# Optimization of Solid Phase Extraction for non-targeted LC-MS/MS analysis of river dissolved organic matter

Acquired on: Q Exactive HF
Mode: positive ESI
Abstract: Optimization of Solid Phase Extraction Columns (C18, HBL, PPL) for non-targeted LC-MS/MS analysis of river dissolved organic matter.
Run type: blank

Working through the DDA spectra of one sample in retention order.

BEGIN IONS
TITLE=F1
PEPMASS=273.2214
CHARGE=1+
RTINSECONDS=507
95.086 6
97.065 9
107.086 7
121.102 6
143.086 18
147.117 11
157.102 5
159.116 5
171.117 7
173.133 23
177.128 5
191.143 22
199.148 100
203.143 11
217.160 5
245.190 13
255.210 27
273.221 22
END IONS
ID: The ion is C19H29O+.
Possible structures (probability): 0.21 Androsterone, CC12CCC3C(CCC4CC(O)CCC43C)C1CCC2=O as [M+H-H2O]+; 0.06 5a-Androst-3-en-17-one, CC12CCC3C(CCC4C=CCCC43C)C1CCC2=O as [M+H]+; 0.03 CC(=O)C1CCC2=C(CCC3C2(C)CCC(O)C3(C)C)C1 as [M+H-H2O]+; 0.70 not listed
Fragment ions: m/z 95.086 C7H11+; m/z 97.065 C6H9O+; m/z 107.086 C8H11+; m/z 121.102 C9H13+; m/z 143.086 C11H11+; m/z 147.117 C11H15+; m/z 157.102 C12H13+; m/z 171.117 C13H15+; m/z 173.133 C13H17+; m/z 177.128 C12H17O+ (C7H12 lost); m/z 191.143 C13H19O+ (C6H10 lost); m/z 199.148 C15H19+ (C4H10O lost); m/z 203.143 C14H19O+ (C5H10 lost); m/z 217.160 C15H21O+ (C4H8 lost); m/z 245.190 C17H25O+ (C2H4 lost); m/z 273.221 precursor

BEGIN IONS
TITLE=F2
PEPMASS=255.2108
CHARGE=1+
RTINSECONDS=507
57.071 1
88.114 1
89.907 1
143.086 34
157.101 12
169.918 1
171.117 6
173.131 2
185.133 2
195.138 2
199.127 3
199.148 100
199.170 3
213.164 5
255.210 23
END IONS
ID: The ion is C19H27+.
Possible structures (probability): 0.17 CC(C)c1ccc2c(c1)C(O)C1C(C)(C)CCCC21C as [M+H-H2O]+; 0.08 4,5,5,8,8-pentamethyl-1,2,3,4,6,7-hexahydroanthracen-1-ol, CC1CCC(O)c2cc3c(cc21)C(C)(C)CCC3(C)C as [M+H-H2O]+; 0.03 1,1,4a-trimethyl-7-propan-2-yl-3,4-dihydro-2H-fluorene, CC(C)c1ccc2c(c1)C=C1C(C)(C)CCCC12C as [M+H]+; 0.72 not listed
Fragment ions: m/z 143.086 C11H11+; m/z 157.101 C12H13+ (C7H14 lost); m/z 171.117 C13H15+ (C6H12 lost); m/z 199.148 C15H19+ (C4H8 lost); m/z 213.164 C16H21+ (C3H6 lost); m/z 255.210 precursor

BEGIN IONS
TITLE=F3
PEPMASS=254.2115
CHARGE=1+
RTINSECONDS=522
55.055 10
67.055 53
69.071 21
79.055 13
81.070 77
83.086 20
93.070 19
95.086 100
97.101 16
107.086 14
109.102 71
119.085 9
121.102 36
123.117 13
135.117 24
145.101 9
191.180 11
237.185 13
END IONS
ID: The ion is C15H28NO2+.
Fragment ions: m/z 55.055 C4H7+; m/z 67.055 C5H7+; m/z 69.071 C5H9+; m/z 79.055 C6H7+; m/z 81.070 C6H9+; m/z 83.086 C6H11+; m/z 93.070 C7H9+; m/z 95.086 C7H11+; m/z 97.101 C7H13+; m/z 107.086 C8H11+; m/z 109.102 C8H13+; m/z 119.085 C9H11+; m/z 121.102 C9H13+; m/z 123.117 C9H15+; m/z 135.117 C10H15+; m/z 191.180 C14H23+ (CH5NO2 lost)

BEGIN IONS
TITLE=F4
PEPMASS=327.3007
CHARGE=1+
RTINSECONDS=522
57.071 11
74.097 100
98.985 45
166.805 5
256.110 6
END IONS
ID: The ion is C19H39N2O2+.
Fragment ions: m/z 57.071 C4H9+; m/z 74.097 C4H12N+

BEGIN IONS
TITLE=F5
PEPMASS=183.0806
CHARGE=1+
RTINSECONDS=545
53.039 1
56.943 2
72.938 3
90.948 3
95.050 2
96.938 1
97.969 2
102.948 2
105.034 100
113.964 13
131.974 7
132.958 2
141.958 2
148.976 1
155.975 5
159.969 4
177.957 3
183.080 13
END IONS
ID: Benzophenone, O=C(c1ccccc1)c1ccccc1; C13H10O, [M+H]+. No standard was run. Class: Benzene and substituted derivatives.
Possible structures for C13H10O [M+H]+ (probability): 0.94 Benzophenone, O=C(c1ccccc1)c1ccccc1; 0.06 not listed
Fragment ions: m/z 105.034 C7H5O+ benzoyl; m/z 183.080 precursor

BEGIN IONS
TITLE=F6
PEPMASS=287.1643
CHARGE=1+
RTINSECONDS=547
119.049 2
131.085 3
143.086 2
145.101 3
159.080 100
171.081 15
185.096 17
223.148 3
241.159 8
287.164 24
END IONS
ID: Likely formula C18H22O3 ([M+H]+, ion C18H23O3+). Class: Prenol lipids.
Possible structures for C18H22O3 [M+H]+ (probability): 0.31 Cc1ccc2c(c1)C(=O)CC1C(C)(C(=O)O)CCCC21C; 0.04 Cc1ccc2c(c1)C1(C)CCCC(C)(C(=O)O)C1CC2=O (in silico); 0.04 C=C1CC2C(C)(C(=O)O)CCCC2(C)c2cc(O)ccc21; 0.61 not listed
Fragment ions: m/z 159.080 C11H11O+; m/z 171.081 C12H11O+; m/z 185.096 C13H13O+; m/z 241.159 C17H21O+ (CH2O2 lost); m/z 287.164 precursor

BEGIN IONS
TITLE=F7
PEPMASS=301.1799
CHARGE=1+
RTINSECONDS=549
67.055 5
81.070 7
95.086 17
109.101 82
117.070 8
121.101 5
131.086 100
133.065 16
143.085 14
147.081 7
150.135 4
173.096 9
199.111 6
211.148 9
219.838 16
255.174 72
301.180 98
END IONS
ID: Likely formula C19H24O3 ([M+H]+, ion C19H25O3+). Class: Prenol lipids.
Possible structures for C19H24O3 [M+H]+ (probability): 0.49 Angustanoic acid G, CC(=O)c1ccc2c(c1)CCC1C(C)(C(=O)O)CCCC21C; 0.51 not listed
Fragment ions: m/z 67.055 C5H7+; m/z 81.070 C6H9+; m/z 95.086 C7H11+; m/z 109.101 C8H13+; m/z 117.070 C9H9+; m/z 121.101 C9H13+; m/z 131.086 C10H11+; m/z 133.065 C9H9O+; m/z 143.085 C11H11+; m/z 147.081 C10H11O+; m/z 173.096 C12H13O+; m/z 211.148 C16H19+ (C3H6O3 lost); m/z 301.180 precursor

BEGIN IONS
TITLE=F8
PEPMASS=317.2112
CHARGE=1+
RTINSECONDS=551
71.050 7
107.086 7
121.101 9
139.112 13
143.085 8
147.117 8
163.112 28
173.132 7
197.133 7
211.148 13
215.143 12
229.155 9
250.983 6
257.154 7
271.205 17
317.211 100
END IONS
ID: The ion is C20H29O3+.
Possible structures (probability): 0.18 CC(C)c1ccc2c(c1)C(O)CC1C(C)(C(=O)O)CCCC21C as [M+H]+; 0.09 CC(C)C1(O)C=C2C(=O)CC3C(C)(C(=O)O)CCCC3(C)C2CC1 as [M+H-H2O]+; 0.06 7-oxo-13-epi-pimara-8,15-dien-18-oic acid, C=CC1(C)CCC2=C(C1)C(=O)CC1C(C)(C(=O)O)CCCC21C as [M+H]+; 0.06 CC(C)C1=CCC2C(=CCC3C(C)(C(=O)O)CCCC23C)C1=O as [M+H]+; 0.03 CC1=CC23CCC4C(C)(C(=O)O)CCCC4(C)C2CC1C(=O)C3 as [M+H]+; 0.58 not listed
Fragment ions: m/z 71.050 C4H7O+; m/z 107.086 C8H11+; m/z 121.101 C9H13+; m/z 139.112 C9H15O+; m/z 143.085 C11H11+; m/z 147.117 C11H15+; m/z 163.112 C11H15O+; m/z 173.132 C13H17+; m/z 197.133 C15H17+; m/z 215.143 C15H19O+; m/z 257.154 C17H21O2+ (C3H8O lost); m/z 317.211 precursor

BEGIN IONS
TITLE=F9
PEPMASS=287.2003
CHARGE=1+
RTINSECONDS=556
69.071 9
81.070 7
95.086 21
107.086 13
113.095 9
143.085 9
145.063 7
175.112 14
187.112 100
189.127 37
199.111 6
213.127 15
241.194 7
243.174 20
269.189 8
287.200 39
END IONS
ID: The ion is C19H27O2+.
Fragment ions: m/z 69.071 C5H9+; m/z 81.070 C6H9+; m/z 95.086 C7H11+; m/z 107.086 C8H11+; m/z 175.112 C12H15O+; m/z 187.112 C13H15O+; m/z 189.127 C13H17O+ (C6H10O lost); m/z 287.200 precursor

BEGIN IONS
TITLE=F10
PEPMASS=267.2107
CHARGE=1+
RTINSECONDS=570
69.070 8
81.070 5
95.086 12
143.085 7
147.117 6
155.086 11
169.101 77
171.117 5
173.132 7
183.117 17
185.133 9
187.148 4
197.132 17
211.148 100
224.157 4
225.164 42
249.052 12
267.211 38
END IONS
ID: The ion is C20H27+.
Fragment ions: m/z 69.070 C5H9+; m/z 81.070 C6H9+; m/z 95.086 C7H11+; m/z 143.085 C11H11+; m/z 147.117 C11H15+; m/z 155.086 C12H11+; m/z 169.101 C13H13+ (C7H14 lost); m/z 171.117 C13H15+ (C7H12 lost); m/z 183.117 C14H15+ (C6H12 lost); m/z 185.133 C14H17+ (C6H10 lost); m/z 187.148 C14H19+ (C6H8 lost); m/z 197.132 C15H17+ (C5H10 lost); m/z 211.148 C16H19+ (C4H8 lost); m/z 225.164 C17H21+ (C3H6 lost); m/z 267.211 precursor

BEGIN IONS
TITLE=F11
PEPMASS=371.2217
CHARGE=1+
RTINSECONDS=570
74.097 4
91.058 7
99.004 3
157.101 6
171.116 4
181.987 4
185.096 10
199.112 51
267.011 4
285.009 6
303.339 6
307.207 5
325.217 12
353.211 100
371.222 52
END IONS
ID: The ion is C23H31O4+.
Possible structures for C23H30O4 [M+H]+ (probability): 0.12 CC(C=CC1(O)C(C)=C(C#CC2CCCCC2)C(=O)CC1(C)C)=CC(=O)O; 0.05 Cc1c(O)ccc2c1C=CC1(C)C3CCC21OC1(OC(C)C(C)C1O)C3C; 0.83 not listed
Fragment ions: m/z 157.101 C12H13+; m/z 185.096 C13H13O+; m/z 199.112 C14H15O+; m/z 307.207 C22H27O+ (CH2O2 + H2O lost); m/z 325.217 C22H29O2+ (CH2O2 lost); m/z 353.211 C23H29O3+ (H2O lost); m/z 371.222 precursor

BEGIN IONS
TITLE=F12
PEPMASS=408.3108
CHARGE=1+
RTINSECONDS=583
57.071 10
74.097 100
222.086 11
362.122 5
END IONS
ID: The ion is C24H42NO4+.
Fragment ions: m/z 57.071 C4H9+; m/z 74.097 C4H12N+

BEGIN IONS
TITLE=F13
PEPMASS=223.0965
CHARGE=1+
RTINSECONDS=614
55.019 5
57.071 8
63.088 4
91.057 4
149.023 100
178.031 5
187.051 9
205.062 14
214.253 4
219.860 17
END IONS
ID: Likely formula C12H14O4 ([M+H]+, ion C12H15O4+). Class: Benzene and substituted derivatives.
Possible structures for C12H14O4 [M+H]+ (probability): 0.35 Diethyl phthalate, CCOC(=O)c1ccccc1C(=O)OCC; 0.06 Monobutyl phthalate, CCCCOC(=O)c1ccccc1C(=O)O; 0.59 not listed
Fragment ions: m/z 55.019 C3H3O+; m/z 57.071 C4H9+; m/z 149.023 C8H5O3+ (C4H10O lost)

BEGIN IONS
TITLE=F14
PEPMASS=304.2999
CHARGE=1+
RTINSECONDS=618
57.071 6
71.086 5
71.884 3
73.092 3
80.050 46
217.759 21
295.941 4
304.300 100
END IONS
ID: [M]+ of C21H38N: Cetylpyridinium, CCCCCCCCCCCCCCCC[n+]1ccccc1, or an isomer much like it. Class: Pyridines and derivatives.
Possible structures for C21H38N [M]+ (probability): 0.93 Cetylpyridinium, CCCCCCCCCCCCCCCC[n+]1ccccc1; 0.07 not listed
Fragment ions: m/z 57.071 C4H9+; m/z 71.086 C5H11+; m/z 80.050 C5H6N+; m/z 304.300 precursor

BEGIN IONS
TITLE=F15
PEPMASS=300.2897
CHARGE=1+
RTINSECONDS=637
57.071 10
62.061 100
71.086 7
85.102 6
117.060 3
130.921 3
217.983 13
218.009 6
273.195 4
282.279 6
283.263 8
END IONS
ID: Fragments are those of a N-acylethanolamine. Mass fits NAE 16:0, C18H37NO2, as [M+H]+.
Fragment ions: m/z 57.071 C4H9+; m/z 62.061 C2H8NO+; m/z 71.086 C5H11+; m/z 85.102 C6H13+; m/z 282.279 C18H36NO+ (H2O lost)

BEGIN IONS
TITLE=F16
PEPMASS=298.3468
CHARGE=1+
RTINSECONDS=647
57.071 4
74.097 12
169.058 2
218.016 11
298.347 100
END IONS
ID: The ion is C20H44N+. Class: Organonitrogen compounds.
Fragment ions: m/z 57.071 C4H9+; m/z 74.097 C4H12N+; m/z 298.347 precursor

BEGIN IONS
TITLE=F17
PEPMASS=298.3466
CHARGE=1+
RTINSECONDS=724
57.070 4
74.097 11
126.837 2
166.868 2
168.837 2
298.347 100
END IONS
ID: The ion is C20H44N+. Class: Organonitrogen compounds.
Fragment ions: m/z 57.070 C4H9+; m/z 74.097 C4H12N+; m/z 298.347 precursor

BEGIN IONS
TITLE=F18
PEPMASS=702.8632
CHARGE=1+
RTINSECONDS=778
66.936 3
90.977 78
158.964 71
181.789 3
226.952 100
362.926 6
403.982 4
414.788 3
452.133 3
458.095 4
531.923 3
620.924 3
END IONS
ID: Unassigned.

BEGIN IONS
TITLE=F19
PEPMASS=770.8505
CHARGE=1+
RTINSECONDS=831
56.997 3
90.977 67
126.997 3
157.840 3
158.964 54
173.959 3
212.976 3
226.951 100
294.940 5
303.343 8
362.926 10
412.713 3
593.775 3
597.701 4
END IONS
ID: Not annotated.

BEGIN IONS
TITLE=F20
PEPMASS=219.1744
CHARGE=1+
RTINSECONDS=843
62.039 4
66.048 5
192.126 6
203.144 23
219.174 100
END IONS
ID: The ion is C15H23O+.
Fragment ions: m/z 203.144 C14H19O+ (CH4 lost); m/z 219.174 precursor
